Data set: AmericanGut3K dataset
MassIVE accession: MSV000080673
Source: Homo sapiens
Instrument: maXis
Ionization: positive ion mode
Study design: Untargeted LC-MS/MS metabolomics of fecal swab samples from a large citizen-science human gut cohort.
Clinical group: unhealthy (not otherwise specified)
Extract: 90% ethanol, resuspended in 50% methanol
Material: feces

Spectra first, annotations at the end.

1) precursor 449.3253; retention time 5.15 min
(97.1012 11) (C7H13+); (147.1191 11); (169.1003 12) (C13H13+); (231.1760 16); (253.2043 16); (353.2477 22) (C24H33O2+ (C3H12O3 lost)); (371.2583 47) (C24H35O3+ (C3H10O2 lost)); (372.2502 14); (376.1970 26); (389.2722 45); (395.2954 53) (C27H39O2+ (3 H2O lost)); (396.3001 17); (404.1956 16); (411.2909 28); (413.3050 100) (C27H41O3+ (2 H2O lost)); (414.3049 21); (431.3139 20) (C27H43O4+ (H2O lost)); (447.2723 17)
2) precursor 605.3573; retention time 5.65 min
(133.0626 9); (150.0586 9) (C8H7FN2+•); (173.0538 15); (179.0375 8) (C9H6FNO2+•); (188.1073 6); (190.0808 29); (215.1446 6) (C12H20FO2+); (256.2623 10) (C16H34NO+); (365.2837 6); (388.2877 7); (389.2989 6); (398.2773 7); (416.2817 16); (417.2874 8); (547.3289 7); (587.3428 8) (C29H44FN8O4+ (H2O lost)); (603.4044 7); (605.3511 100) (precursor)
3) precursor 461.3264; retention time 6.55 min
(145.1015 5) (C11H13+); (205.1974 26); (206.1959 6); (215.1814 7); (227.1434 9) (C16H19O+); (245.1534 9) (C16H21O2+); (309.2563 26) (C23H33+); (310.2604 9); (319.2346 6); (337.2515 32); (338.2613 8); (355.2628 100) (C24H35O2+); (356.2680 34); (373.2717 38) (C24H37O3+ (C4H8O2 lost)); (374.2784 6); (385.2661 8); (386.2660 7); (443.3162 8) (C28H43O4+ (H2O lost))
4) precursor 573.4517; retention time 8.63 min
(81.0323 10); (87.0440 7) (C4H7O2+); (117.0913 12) (C6H13O2+); (131.0833 7); (173.1516 12); (185.1366 8); (215.1793 8) (C16H23+); (227.1969 8); (245.1578 13); (309.2576 9) (C23H33+); (319.2524 7); (337.2487 15); (355.2615 100) (C24H35O2+); (356.2674 29); (373.2750 28) (C24H37O3+); (374.2742 17); (555.4314 11); (557.4643 11)

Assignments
1 (449.3253): Ion formula C27H45O5+; adduct and structure open. Class: Steroids and steroid derivatives.
2 (605.3573): Ion C29H46FN8O5+; neutral C29H45FN8O5, RDBE 11; structure open.
3 (461.3264): Ion C28H45O5+, likely [M+H]+ of C28H44O5; structure open. Class: Steroids and steroid derivatives.
Candidates, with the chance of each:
CC(CCC(=O)OCCOCCO)C1CCC2C3CCC4CC(O)CCC4(C)C3CC(=O)C12C as [M+H-H2O]+ (in silico) (12%)
CCOC(=O)C1CCC2(C)C(CCC3C2CC(=O)C2(C)C(C(C)CCC(=O)OC)CCC32)C1 as [M+H]+ (10%)
CC(CCC(=O)OCC=CCO)C1CCC2C3CCC4CC(O)CCC4(C)C3CC(=O)C12C as [M+H]+ (9%)
CCOC(=O)CCC(C)C1CCC2C3CCC4CC(OC(C)=O)CCC4(C)C3CC(=O)C12C as [M+H]+ (3%)
not listed (66%)
4 (573.4517): Ion formula C36H61O5+; adduct and structure open.
